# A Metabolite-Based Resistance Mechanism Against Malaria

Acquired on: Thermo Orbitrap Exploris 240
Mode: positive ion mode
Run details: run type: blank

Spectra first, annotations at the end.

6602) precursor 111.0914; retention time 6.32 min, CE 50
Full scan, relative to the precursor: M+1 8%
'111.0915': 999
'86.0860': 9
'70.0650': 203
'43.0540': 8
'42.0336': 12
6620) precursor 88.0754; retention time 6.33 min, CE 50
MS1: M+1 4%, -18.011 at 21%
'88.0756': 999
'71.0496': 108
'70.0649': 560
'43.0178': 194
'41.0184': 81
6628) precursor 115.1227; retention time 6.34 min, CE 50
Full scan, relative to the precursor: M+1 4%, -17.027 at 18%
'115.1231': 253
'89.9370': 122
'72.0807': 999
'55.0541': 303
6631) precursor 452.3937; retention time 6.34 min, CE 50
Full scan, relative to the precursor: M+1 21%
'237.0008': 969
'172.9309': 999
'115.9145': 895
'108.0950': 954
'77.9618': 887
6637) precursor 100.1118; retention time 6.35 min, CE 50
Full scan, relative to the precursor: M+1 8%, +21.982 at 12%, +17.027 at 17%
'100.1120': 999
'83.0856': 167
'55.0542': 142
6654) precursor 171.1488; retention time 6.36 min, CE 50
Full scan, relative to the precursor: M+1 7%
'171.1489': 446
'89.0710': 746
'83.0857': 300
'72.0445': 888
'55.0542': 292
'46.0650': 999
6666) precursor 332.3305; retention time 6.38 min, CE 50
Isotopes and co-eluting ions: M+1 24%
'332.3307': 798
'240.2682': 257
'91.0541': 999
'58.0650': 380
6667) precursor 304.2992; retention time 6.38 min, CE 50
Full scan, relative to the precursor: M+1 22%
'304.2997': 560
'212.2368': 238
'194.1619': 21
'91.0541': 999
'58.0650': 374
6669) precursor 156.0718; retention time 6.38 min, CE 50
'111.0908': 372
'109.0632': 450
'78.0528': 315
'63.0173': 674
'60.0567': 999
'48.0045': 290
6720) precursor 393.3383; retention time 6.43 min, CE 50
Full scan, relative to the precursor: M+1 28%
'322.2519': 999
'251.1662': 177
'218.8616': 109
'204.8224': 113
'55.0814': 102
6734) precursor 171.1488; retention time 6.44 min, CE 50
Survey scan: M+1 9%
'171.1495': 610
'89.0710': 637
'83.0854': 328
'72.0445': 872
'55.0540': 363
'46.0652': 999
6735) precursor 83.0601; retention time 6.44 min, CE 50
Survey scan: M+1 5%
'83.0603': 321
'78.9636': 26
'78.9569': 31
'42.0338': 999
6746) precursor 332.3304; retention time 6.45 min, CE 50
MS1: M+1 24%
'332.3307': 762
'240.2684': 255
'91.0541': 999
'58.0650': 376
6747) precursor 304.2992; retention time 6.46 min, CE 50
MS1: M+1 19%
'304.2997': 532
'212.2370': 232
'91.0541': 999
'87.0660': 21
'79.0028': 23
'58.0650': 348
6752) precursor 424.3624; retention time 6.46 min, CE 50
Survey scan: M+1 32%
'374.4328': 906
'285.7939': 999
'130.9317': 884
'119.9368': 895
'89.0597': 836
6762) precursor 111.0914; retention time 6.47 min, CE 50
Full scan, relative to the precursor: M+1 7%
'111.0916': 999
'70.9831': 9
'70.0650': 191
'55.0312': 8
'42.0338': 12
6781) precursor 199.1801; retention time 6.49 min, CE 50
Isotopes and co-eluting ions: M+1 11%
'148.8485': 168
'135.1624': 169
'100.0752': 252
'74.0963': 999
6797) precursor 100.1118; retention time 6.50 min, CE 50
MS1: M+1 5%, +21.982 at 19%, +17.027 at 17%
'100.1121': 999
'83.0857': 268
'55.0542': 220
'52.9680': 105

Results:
6602 (111.0914): Ion formula C6H11N2+; adduct and structure open.
Assigned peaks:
  111.0915 C6H11N2+ precursor
  70.0650 C4H8N+ (loss of C2H3N)
  42.0336 C2H4N+ (loss of C4H7N)
6620 (88.0754): C4H10NO+; most likely C4H9NO as [M+H]+. No structure assigned.
Assigned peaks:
  88.0756 C4H10NO+ precursor
  71.0496 C4H7O+ (loss of NH3)
  70.0649 C4H8N+ (loss of H2O)
  43.0178 C2H3O+ (loss of C2H7N)
Possible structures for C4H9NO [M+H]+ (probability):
  3-aminobutan-2-one, CC(=O)C(C)N: 0.23
  4-iminobutan-2-ol, CC(O)CC=N: 0.03
  none of these: 0.74
6628 (115.1227): Ion formula C6H15N2+; adduct and structure open.
Assigned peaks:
  115.1231 C6H15N2+ precursor
  72.0807 C4H10N+ (loss of C2H5N)
  55.0541 C4H7+ (loss of C2H8N2)
6631 (452.3937): No confident match or formula.
6637 (100.1118): Ion formula C6H14N+; adduct and structure open. Confidence 1.00.
Assigned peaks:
  100.1120 C6H14N+ precursor
  83.0856 C6H11+ (loss of NH3)
  55.0542 C4H7+ (loss of C2H7N)
6654 (171.1488): Best structure, with high confidence: 3-Cyclohexyl-1,1-dimethylurea, CN(C)C(=O)NC1CCCCC1 (C9H18N2O, [M+H]+). Class: Organic carbonic acids and derivatives.
Assigned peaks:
  171.1489 C9H19N2O+ precursor
  89.0710 C3H9N2O+ (loss of C6H10)
  83.0857 C6H11+ (piece *C1CCCCC1)
  72.0445 C3H6NO+ (loss of C6H13N)
  55.0542 C4H7+ (loss of C5H12N2O)
  46.0650 C2H8N+ (loss of C7H11NO)
Possible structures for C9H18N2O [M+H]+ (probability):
  3-Cyclohexyl-1,1-dimethylurea, CN(C)C(=O)NC1CCCCC1: 0.92
  none of these: 0.08
6666 (332.3305): [M]+ of C23H42N: Benzyl-dimethyl-tetradecylammonium, CCCCCCCCCCCCCC[N+](C)(C)Cc1ccccc1, or an isomer much like it. Class: Benzene and substituted derivatives. Confidence 0.97.
Assigned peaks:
  332.3307 C23H42N+ precursor
  240.2682 C16H34N+ (loss of C7H8)
  91.0541 C7H7+
  58.0650 C3H8N+
Possible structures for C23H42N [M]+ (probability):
  Benzyl-dimethyl-tetradecylammonium, CCCCCCCCCCCCCC[N+](C)(C)Cc1ccccc1: 0.97
  none of these: 0.03
6667 (304.2992): Ion formula C21H38N+; adduct and structure open. Confidence 1.00.
Assigned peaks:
  304.2997 C21H38N+ precursor
  212.2368 C14H30N+ (loss of C7H8)
  91.0541 C7H7+
  58.0650 C3H8N+
6669 (156.0718): Unassigned.
6720 (393.3383): Unassigned.
6734 (171.1488): Best structure, with high confidence: 3-Cyclohexyl-1,1-dimethylurea, CN(C)C(=O)NC1CCCCC1 (C9H18N2O, [M+H]+). Confidence 0.92.
Assigned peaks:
  171.1495 C9H19N2O+ precursor
  89.0710 C3H9N2O+ (loss of C6H10)
  83.0854 C6H11+ (piece *C1CCCCC1)
  72.0445 C3H6NO+ (loss of C6H13N)
  55.0540 C4H7+ (loss of C5H12N2O)
  46.0652 C2H8N+ (loss of C7H11NO)
Possible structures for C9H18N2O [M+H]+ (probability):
  3-Cyclohexyl-1,1-dimethylurea, CN(C)C(=O)NC1CCCCC1: 0.92
  none of these: 0.08
6735 (83.0601): Ion formula C4H7N2+; adduct and structure open. Confidence 0.94.
Assigned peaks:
  83.0603 C4H7N2+ precursor
  42.0338 C2H4N+ (loss of C2H3N)
6746 (332.3304): Ion formula C23H42N+; adduct and structure open. Confidence 1.00.
Assigned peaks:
  332.3307 C23H42N+ precursor
  240.2684 C16H34N+ (loss of C7H8)
  91.0541 C7H7+
  58.0650 C3H8N+
6747 (304.2992): Ion formula C21H38N+; adduct and structure open.
Assigned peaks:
  304.2997 C21H38N+ precursor
  212.2370 C14H30N+ (loss of C7H8)
  91.0541 C7H7+
  58.0650 C3H8N+
6752 (424.3624): Not annotated.
6762 (111.0914): Ion formula C6H11N2+; adduct and structure open. Confidence 0.99.
Assigned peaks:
  111.0916 C6H11N2+ precursor
  70.0650 C4H8N+ (loss of C2H3N)
  42.0338 C2H4N+ (loss of C4H7N)
6781 (199.1801): Ion formula C11H23N2O+; adduct and structure open. Class: Organic carbonic acids and derivatives.
Assigned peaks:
  100.0752 C5H10NO+ (loss of C6H13N)
  74.0963 C4H12N+ (loss of C7H11NO)
Possible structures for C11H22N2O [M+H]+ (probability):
  3-cyclohexyl-1,1-diethylurea, CCN(CC)C(=O)NC1CCCCC1: 0.20
  none of these: 0.80
6797 (100.1118): Ion formula C6H14N+; adduct and structure open.
Assigned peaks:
  100.1121 C6H14N+ precursor
  83.0857 C6H11+ (loss of NH3)
  55.0542 C4H7+ (loss of C2H7N)
